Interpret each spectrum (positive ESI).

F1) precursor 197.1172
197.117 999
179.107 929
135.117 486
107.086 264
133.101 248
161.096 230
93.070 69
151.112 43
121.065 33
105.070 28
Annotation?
Loliolide, C11H16O3, [M+H]+, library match (level 2). SMILES CC1(C)CC(O)CC2(C)OC(=O)C=C12. It comes off at 4.3 min.
Peak formulas, by exact mass: m/z 93.070 C7H9+ (C4H8O3 lost) | m/z 105.070 C8H9+ (C3H8O3 lost) | m/z 107.086 C8H11+ (C3H6O3 lost) | m/z 121.065 C8H9O+ (C3H8O2 lost) | m/z 133.101 C10H13+ (CH2O2 + H2O lost) | m/z 135.117 C10H15+ (CH2O3 lost) | m/z 151.112 C10H15O+ (CH2O2 lost) | m/z 161.096 C11H13O+ (2 H2O lost) | m/z 179.107 C11H15O2+ (H2O lost) | m/z 197.117 C11H17O3+ (precursor)

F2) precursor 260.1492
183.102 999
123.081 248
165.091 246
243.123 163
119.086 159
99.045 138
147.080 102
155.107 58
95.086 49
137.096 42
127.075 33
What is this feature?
Composition C12H22NO5+; not identified further. It comes off at 4.5 min.
Peak formulas, by exact mass: m/z 95.086 C7H11+ (C5H11NO5 lost) | m/z 99.045 C5H7O2+ (C7H15NO3 lost) | m/z 119.086 C9H11+ (C3H11NO5 lost) | m/z 123.081 C8H11O+ (C4H11NO4 lost) | m/z 137.096 C9H13O+ (C3H9NO4 lost) | m/z 147.080 C10H11O+ (C2H11NO4 lost) | m/z 155.107 C9H15O2+ (C3H7NO3 lost) | m/z 165.091 C10H13O2+ (C2H9NO3 lost) | m/z 183.102 C10H15O3+ (C2H7NO2 lost) | m/z 243.123 C12H19O5+ (NH3 lost)

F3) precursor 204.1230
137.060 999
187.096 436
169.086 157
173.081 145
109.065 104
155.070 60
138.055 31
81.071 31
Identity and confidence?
Composition C9H18NO4+; not identified further. It comes off at 4.5 min.
Peak formulas, by exact mass: m/z 109.065 C7H9O+ (C2H9NO3 lost) | m/z 137.060 C8H9O2+ (CH9NO2 lost) | m/z 155.070 C8H11O3+ (CH7NO lost) | m/z 169.086 C9H13O3+ (H2O + NH3 lost) | m/z 173.081 C8H13O4+ (CH5N lost) | m/z 187.096 C9H15O4+ (NH3 lost)

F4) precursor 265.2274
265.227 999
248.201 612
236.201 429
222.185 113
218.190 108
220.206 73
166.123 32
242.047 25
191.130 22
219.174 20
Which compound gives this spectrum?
Composition C16H29N2O+; not identified further. It comes off at 4.3 min.
Peak formulas, by exact mass: m/z 166.123 C10H16NO+ (C6H13N lost) | m/z 218.190 C15H24N+ (CH5NO lost) | m/z 220.206 C15H26N+ (CH3NO lost) | m/z 222.185 C14H24NO+ (C2H5N lost) | m/z 236.201 C15H26NO+ (CH3N lost) | m/z 248.201 C16H26NO+ (NH3 lost) | m/z 265.227 C16H29N2O+ (precursor)

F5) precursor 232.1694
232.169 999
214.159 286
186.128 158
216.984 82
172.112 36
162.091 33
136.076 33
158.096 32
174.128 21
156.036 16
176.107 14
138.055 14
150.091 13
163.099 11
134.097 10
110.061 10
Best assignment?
C15H22NO+; most likely C15H21NO as [M+H]+. No structure assigned. It comes off at 4.1 min.
Peak formulas, by exact mass: m/z 136.076 C8H10NO+ (C7H12 lost) | m/z 150.091 C9H12NO+ (C6H10 lost) | m/z 158.096 C11H12N+ (C4H10O lost) | m/z 162.091 C10H12NO+ (C5H10 lost) | m/z 172.112 C12H14N+ (C3H8O lost) | m/z 174.128 C12H16N+ (C3H6O lost) | m/z 176.107 C11H14NO+ (C4H8 lost) | m/z 186.128 C13H16N+ (C2H6O lost) | m/z 214.159 C15H20N+ (H2O lost) | m/z 232.169 C15H22NO+ (precursor)

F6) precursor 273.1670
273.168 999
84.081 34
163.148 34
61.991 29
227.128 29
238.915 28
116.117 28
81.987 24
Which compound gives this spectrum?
Unknown. It comes off at 4.3 min.

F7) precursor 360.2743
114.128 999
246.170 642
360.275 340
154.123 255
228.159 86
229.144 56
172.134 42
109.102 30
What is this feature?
C19H38NO5+; most likely C19H37NO5 as [M+H]+. No structure assigned. It comes off at 4.6 min.
Peak formulas, by exact mass: m/z 114.128 C7H16N+ | m/z 154.123 C9H16NO+ | m/z 172.134 C9H18NO2+ (C10H20O3 lost) | m/z 228.159 C12H22NO3+ (C7H16O2 lost) | m/z 229.144 C12H21O4+ (C7H17NO lost) | m/z 246.170 C12H24NO4+ (C7H14O lost) | m/z 360.275 C19H38NO5+ (precursor)

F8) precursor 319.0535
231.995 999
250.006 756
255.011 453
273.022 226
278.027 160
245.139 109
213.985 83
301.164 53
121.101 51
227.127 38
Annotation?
Unassigned. It comes off at 4.2 min.

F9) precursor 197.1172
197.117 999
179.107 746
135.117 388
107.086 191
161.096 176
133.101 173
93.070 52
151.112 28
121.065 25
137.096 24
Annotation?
Neutral formula C11H16O3 ([M+H]+); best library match Loliolide, SMILES CC1(C)CC(O)CC2(C)OC(=O)C=C12. It comes off at 4.7 min.
Peak formulas, by exact mass: m/z 93.070 C7H9+ (C4H8O3 lost) | m/z 107.086 C8H11+ (C3H6O3 lost) | m/z 121.065 C8H9O+ (C3H8O2 lost) | m/z 133.101 C10H13+ (CH2O2 + H2O lost) | m/z 135.117 C10H15+ (CH2O3 lost) | m/z 137.096 C9H13O+ (C2H4O2 lost) | m/z 151.112 C10H15O+ (CH2O2 lost) | m/z 161.096 C11H13O+ (2 H2O lost) | m/z 179.107 C11H15O2+ (H2O lost) | m/z 197.117 C11H17O3+ (precursor)

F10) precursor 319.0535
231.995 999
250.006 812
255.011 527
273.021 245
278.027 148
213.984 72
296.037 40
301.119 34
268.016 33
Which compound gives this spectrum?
Not annotated. It comes off at 4.8 min.

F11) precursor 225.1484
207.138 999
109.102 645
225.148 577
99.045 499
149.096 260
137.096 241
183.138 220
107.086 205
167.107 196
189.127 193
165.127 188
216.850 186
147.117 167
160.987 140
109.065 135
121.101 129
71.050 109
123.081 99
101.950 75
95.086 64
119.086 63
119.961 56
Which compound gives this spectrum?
Composition C13H21O3+; not identified further. It comes off at 5.1 min.
Peak formulas, by exact mass: m/z 71.050 C4H7O+ (C9H14O2 lost) | m/z 95.086 C7H11+ (C6H10O3 lost) | m/z 99.045 C5H7O2+ (C8H14O lost) | m/z 107.086 C8H11+ (C5H10O3 lost) | m/z 109.065 C7H9O+ (C6H12O2 lost) | m/z 109.102 C8H13+ (C5H8O3 lost) | m/z 119.086 C9H11+ (C4H10O3 lost) | m/z 121.101 C9H13+ (C4H8O3 lost) | m/z 123.081 C8H11O+ (C5H10O2 lost) | m/z 137.096 C9H13O+ (C4H8O2 lost) | m/z 147.117 C11H15+ (C2H6O3 lost) | m/z 149.096 C10H13O+ (C3H8O2 lost) | m/z 165.127 C11H17O+ (C2H4O2 lost) | m/z 167.107 C10H15O2+ (C3H6O lost) | m/z 183.138 C11H19O2+ (C2H2O lost) | m/z 189.127 C13H17O+ (2 H2O lost) | m/z 207.138 C13H19O2+ (H2O lost) | m/z 225.148 C13H21O3+ (precursor)

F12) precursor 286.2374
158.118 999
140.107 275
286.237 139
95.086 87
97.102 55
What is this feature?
C16H32NO3+; most likely C16H31NO3 as [M+H]+. No structure assigned. It comes off at 5.1 min.
Peak formulas, by exact mass: m/z 95.086 C7H11+ (C9H21NO3 lost) | m/z 97.102 C7H13+ (C9H19NO3 lost) | m/z 140.107 C8H14NO+ (C8H18O2 lost) | m/z 158.118 C8H16NO2+ (C8H16O lost) | m/z 286.237 C16H32NO3+ (precursor)

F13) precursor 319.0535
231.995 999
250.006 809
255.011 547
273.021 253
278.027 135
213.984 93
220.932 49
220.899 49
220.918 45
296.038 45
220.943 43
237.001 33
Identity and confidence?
Unknown. It comes off at 5.0 min.

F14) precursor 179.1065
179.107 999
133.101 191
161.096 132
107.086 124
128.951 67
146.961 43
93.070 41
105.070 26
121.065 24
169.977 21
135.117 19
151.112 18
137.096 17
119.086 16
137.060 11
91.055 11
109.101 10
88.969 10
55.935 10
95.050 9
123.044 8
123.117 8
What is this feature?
Composition C11H15O2+; not identified further. Possibly an in-source product of F9. It comes off at 4.8 min.
Peak formulas, by exact mass: m/z 91.055 C7H7+ (C4H8O2 lost) | m/z 93.070 C7H9+ (C4H6O2 lost) | m/z 95.050 C6H7O+ (C5H8O lost) | m/z 105.070 C8H9+ (C3H6O2 lost) | m/z 107.086 C8H11+ (C3H4O2 lost) | m/z 109.101 C8H13+ (C3H2O2 lost) | m/z 119.086 C9H11+ (C2H4O2 lost) | m/z 121.065 C8H9O+ (C3H6O lost) | m/z 123.044 C7H7O2+ (C4H8 lost) | m/z 123.117 C9H15+ (C2O2 lost) | m/z 133.101 C10H13+ (CH2O2 lost) | m/z 135.117 C10H15+ (CO2 lost) | m/z 137.060 C8H9O2+ (C3H6 lost) | m/z 137.096 C9H13O+ (C2H2O lost) | m/z 151.112 C10H15O+ (CO lost) | m/z 161.096 C11H13O+ (H2O lost) | m/z 179.107 C11H15O2+ (precursor)

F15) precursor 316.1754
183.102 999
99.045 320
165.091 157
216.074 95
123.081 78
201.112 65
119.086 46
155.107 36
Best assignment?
Composition C15H26NO6+; not identified further. It comes off at 4.9 min.
Peak formulas, by exact mass: m/z 99.045 C5H7O2+ | m/z 119.086 C9H11+ (C6H15NO6 lost) | m/z 123.081 C8H11O+ (C7H15NO5 lost) | m/z 165.091 C10H13O2+ (C5H13NO4 lost) | m/z 183.102 C10H15O3+ (C5H11NO3 lost) | m/z 201.112 C10H17O4+ (C5H9NO2 lost)

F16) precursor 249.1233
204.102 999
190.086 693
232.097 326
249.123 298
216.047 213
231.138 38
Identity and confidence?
C13H17N2O3+; most likely C13H16N2O3 as [M+H]+. No structure assigned. It comes off at 4.6 min.
Peak formulas, by exact mass: m/z 190.086 C11H12NO2+ (C2H5NO lost) | m/z 204.102 C12H14NO2+ (CH3NO lost) | m/z 232.097 C13H14NO3+ (NH3 lost) | m/z 249.123 C13H17N2O3+ (precursor)
Possible structures for C13H16N2O3 [M+H]+ (probability): 2-(5-methoxy-1,3-dimethyl-2-oxoindol-3-yl)acetamide, COc1ccc2c(c1)C(C)(CC(N)=O)C(=O)N2C: 0.30 | other: 0.70

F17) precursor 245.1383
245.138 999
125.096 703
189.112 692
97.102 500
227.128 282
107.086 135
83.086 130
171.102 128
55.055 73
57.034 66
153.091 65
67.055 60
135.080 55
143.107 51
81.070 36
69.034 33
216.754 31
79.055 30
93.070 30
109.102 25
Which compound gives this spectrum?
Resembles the [M+H]+ spectrum of Diethyl 2-methyl-3-oxosuccinate (CCOC(=O)C(=O)C(C)C(=O)OCC, m/z 203.0914); the precursor differs by +C3H6. So [M+H]+ of C12H20O5. The scaffold is a hypothesis. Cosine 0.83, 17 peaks. It comes off at 4.1 min.
Peak formulas, by exact mass: m/z 55.055 C4H7+ (C8H14O5 lost) | m/z 57.034 C3H5O+ (C9H16O4 lost) | m/z 67.055 C5H7+ (C7H14O5 lost) | m/z 69.034 C4H5O+ (C8H16O4 lost) | m/z 79.055 C6H7+ (C6H14O5 lost) | m/z 81.070 C6H9+ (C6H12O5 lost) | m/z 83.086 C6H11+ (C6H10O5 lost) | m/z 93.070 C7H9+ (C5H12O5 lost) | m/z 97.102 C7H13+ (C5H8O5 lost) | m/z 107.086 C8H11+ (C4H10O5 lost) | m/z 109.102 C8H13+ (C4H8O5 lost) | m/z 125.096 C8H13O+ (C4H8O4 lost) | m/z 135.080 C9H11O+ (C3H10O4 lost) | m/z 153.091 C9H13O2+ (C3H8O3 lost) | m/z 171.102 C9H15O3+ (C3H6O2 lost) | m/z 189.112 C9H17O4+ (C3H4O lost) | m/z 245.138 C12H21O5+ (precursor)

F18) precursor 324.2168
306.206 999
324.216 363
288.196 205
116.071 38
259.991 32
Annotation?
C18H30NO4+; most likely C18H29NO4 as [M+H]+. No structure assigned. It comes off at 4.6 min.
Peak formulas, by exact mass: m/z 288.196 C18H26NO2+ (2 H2O lost) | m/z 306.206 C18H28NO3+ (H2O lost) | m/z 324.216 C18H30NO4+ (precursor)
Possible structures for C18H29NO4 [M+H]+ (probability): CCCCCC(O)C=CCN(C)CC(O)c1ccc(O)c(O)c1: 0.12 | other: 0.88

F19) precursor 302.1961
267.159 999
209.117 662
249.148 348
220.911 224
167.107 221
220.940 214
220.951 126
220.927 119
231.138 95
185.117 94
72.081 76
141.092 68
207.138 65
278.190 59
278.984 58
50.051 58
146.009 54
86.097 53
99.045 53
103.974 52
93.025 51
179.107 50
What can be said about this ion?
Composition C15H28NO5+; not identified further. It comes off at 5.0 min.
Peak formulas, by exact mass: m/z 72.081 C4H10N+ | m/z 86.097 C5H12N+ | m/z 99.045 C5H7O2+ | m/z 141.092 C8H13O2+ (C7H15NO3 lost) | m/z 146.009 C4H4NO5+ (C11H24 lost) | m/z 167.107 C10H15O2+ (C5H13NO3 lost) | m/z 185.117 C10H17O3+ (C5H11NO2 lost) | m/z 207.138 C13H19O2+ (C2H9NO3 lost) | m/z 209.117 C12H17O3+ (C3H11NO2 lost) | m/z 231.138 C15H19O2+ (H9NO3 lost) | m/z 249.148 C15H21O3+ (2 H2O + NH3 lost) | m/z 267.159 C15H23O4+ (H2O + NH3 lost)

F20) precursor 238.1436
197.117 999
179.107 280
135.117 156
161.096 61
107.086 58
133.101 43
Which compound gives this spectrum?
Composition C13H20NO3+; not identified further. It comes off at 4.3 min.
Peak formulas, by exact mass: m/z 107.086 C8H11+ (C5H9NO3 lost) | m/z 133.101 C10H13+ (C3H7NO3 lost) | m/z 135.117 C10H15+ (C3H5NO3 lost) | m/z 161.096 C11H13O+ (C2H7NO2 lost) | m/z 179.107 C11H15O2+ (C2H5NO lost) | m/z 197.117 C11H17O3+ (C2H3N lost)

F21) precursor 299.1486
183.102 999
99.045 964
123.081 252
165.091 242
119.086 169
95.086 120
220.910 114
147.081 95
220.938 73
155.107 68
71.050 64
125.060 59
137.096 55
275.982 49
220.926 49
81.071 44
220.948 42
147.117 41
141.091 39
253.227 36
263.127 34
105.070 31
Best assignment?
C15H23O6+; most likely C15H22O6 as [M+H]+. No structure assigned. It comes off at 4.9 min.
Peak formulas, by exact mass: m/z 71.050 C4H7O+ | m/z 81.071 C6H9+ | m/z 95.086 C7H11+ | m/z 99.045 C5H7O2+ | m/z 119.086 C9H11+ (C6H12O6 lost) | m/z 123.081 C8H11O+ (C7H12O5 lost) | m/z 125.060 C7H9O2+ (C8H14O4 lost) | m/z 137.096 C9H13O+ (C6H10O5 lost) | m/z 147.081 C10H11O+ (C5H12O5 lost) | m/z 147.117 C11H15+ (C4H8O6 lost) | m/z 155.107 C9H15O2+ (C6H8O4 lost) | m/z 165.091 C10H13O2+ (C5H10O4 lost) | m/z 183.102 C10H15O3+ (C5H8O3 lost)

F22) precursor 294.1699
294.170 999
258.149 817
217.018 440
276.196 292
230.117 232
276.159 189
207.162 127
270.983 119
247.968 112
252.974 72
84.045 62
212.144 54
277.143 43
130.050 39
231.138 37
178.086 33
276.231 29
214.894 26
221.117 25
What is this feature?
Composition C16H24NO4+; not identified further. It comes off at 4.8 min.
Peak formulas, by exact mass: m/z 84.045 C4H6NO+ | m/z 130.050 C5H8NO3+ (C11H16O lost) | m/z 207.162 C13H21NO+• | m/z 212.144 C15H18N+ (CH6O4 lost) | m/z 230.117 C14H16NO2+ (C2H8O2 lost) | m/z 231.138 C15H19O2+ (CH5NO2 lost) | m/z 258.149 C16H20NO2+ (2 H2O lost) | m/z 276.159 C16H22NO3+ (H2O lost) | m/z 277.143 C16H21O4+ (NH3 lost) | m/z 294.170 C16H24NO4+ (precursor)

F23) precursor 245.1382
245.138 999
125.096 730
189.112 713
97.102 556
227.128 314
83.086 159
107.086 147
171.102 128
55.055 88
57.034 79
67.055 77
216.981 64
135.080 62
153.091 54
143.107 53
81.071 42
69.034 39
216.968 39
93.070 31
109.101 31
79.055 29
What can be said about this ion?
Composition C12H21O5+; not identified further. It comes off at 4.7 min.
Peak formulas, by exact mass: m/z 55.055 C4H7+ (C8H14O5 lost) | m/z 57.034 C3H5O+ (C9H16O4 lost) | m/z 67.055 C5H7+ (C7H14O5 lost) | m/z 69.034 C4H5O+ (C8H16O4 lost) | m/z 81.071 C6H9+ (C6H12O5 lost) | m/z 83.086 C6H11+ (C6H10O5 lost) | m/z 93.070 C7H9+ (C5H12O5 lost) | m/z 97.102 C7H13+ (C5H8O5 lost) | m/z 107.086 C8H11+ (C4H10O5 lost) | m/z 109.101 C8H13+ (C4H8O5 lost) | m/z 125.096 C8H13O+ (C4H8O4 lost) | m/z 135.080 C9H11O+ (C3H10O4 lost) | m/z 143.107 C8H15O2+ (C4H6O3 lost) | m/z 153.091 C9H13O2+ (C3H8O3 lost) | m/z 171.102 C9H15O3+ (C3H6O2 lost) | m/z 189.112 C9H17O4+ (C3H4O lost) | m/z 227.128 C12H19O4+ (H2O lost) | m/z 245.138 C12H21O5+ (precursor)

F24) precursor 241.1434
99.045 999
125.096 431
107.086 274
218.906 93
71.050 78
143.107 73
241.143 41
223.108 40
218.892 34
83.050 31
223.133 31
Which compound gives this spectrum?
C13H21O4+; most likely C13H20O4 as [M+H]+. No structure assigned. It comes off at 4.2 min.
Peak formulas, by exact mass: m/z 71.050 C4H7O+ (C9H14O3 lost) | m/z 99.045 C5H7O2+ (C8H14O2 lost) | m/z 107.086 C8H11+ (C5H10O4 lost) | m/z 125.096 C8H13O+ (C5H8O3 lost) | m/z 143.107 C8H15O2+ (C5H6O2 lost) | m/z 241.143 C13H21O4+ (precursor)
Possible structures for C13H20O4 [M+H]+ (probability): 6,6-dimethylundecane-2,5,7,10-tetrone, CC(=O)CCC(=O)C(C)(C)C(=O)CCC(C)=O (in silico): 0.13 | tridecane-2,5,9,12-tetrone, CC(=O)CCC(=O)CCCC(=O)CCC(C)=O: 0.08 | CC12CCC3(OO1)C(C)(C)CCC(=O)C3(C)O2: 0.03 | other: 0.76

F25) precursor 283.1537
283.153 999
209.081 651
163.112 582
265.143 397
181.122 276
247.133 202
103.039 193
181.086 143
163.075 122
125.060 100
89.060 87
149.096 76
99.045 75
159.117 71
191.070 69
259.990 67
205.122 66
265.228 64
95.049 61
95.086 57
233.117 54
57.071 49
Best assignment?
C15H23O5+; most likely C15H22O5 as [M+H]+. No structure assigned. It comes off at 4.8 min.
Peak formulas, by exact mass: m/z 57.071 C4H9+ | m/z 89.060 C4H9O2+ (C11H14O3 lost) | m/z 95.049 C6H7O+ (C9H16O4 lost) | m/z 95.086 C7H11+ (C8H12O5 lost) | m/z 99.045 C5H7O2+ (C10H16O3 lost) | m/z 103.039 C4H7O3+ (C11H16O2 lost) | m/z 125.060 C7H9O2+ (C8H14O3 lost) | m/z 149.096 C10H13O+ (C5H10O4 lost) | m/z 159.117 C12H15+ (C3H8O5 lost) | m/z 163.075 C10H11O2+ (C5H12O3 lost) | m/z 163.112 C11H15O+ (C4H8O4 lost) | m/z 181.086 C10H13O3+ (C5H10O2 lost) | m/z 181.122 C11H17O2+ (C4H6O3 lost) | m/z 205.122 C13H17O2+ (C2H6O3 lost) | m/z 209.081 C11H13O4+ (C4H10O lost) | m/z 233.117 C14H17O3+ (CH6O2 lost) | m/z 247.133 C15H19O3+ (2 H2O lost) | m/z 265.143 C15H21O4+ (H2O lost) | m/z 283.153 C15H23O5+ (precursor)

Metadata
Source given for the study: environmental samples
Sample metadata: method: laboratory 8; extract: PPL solid-phase extraction; material: algae extract
Title: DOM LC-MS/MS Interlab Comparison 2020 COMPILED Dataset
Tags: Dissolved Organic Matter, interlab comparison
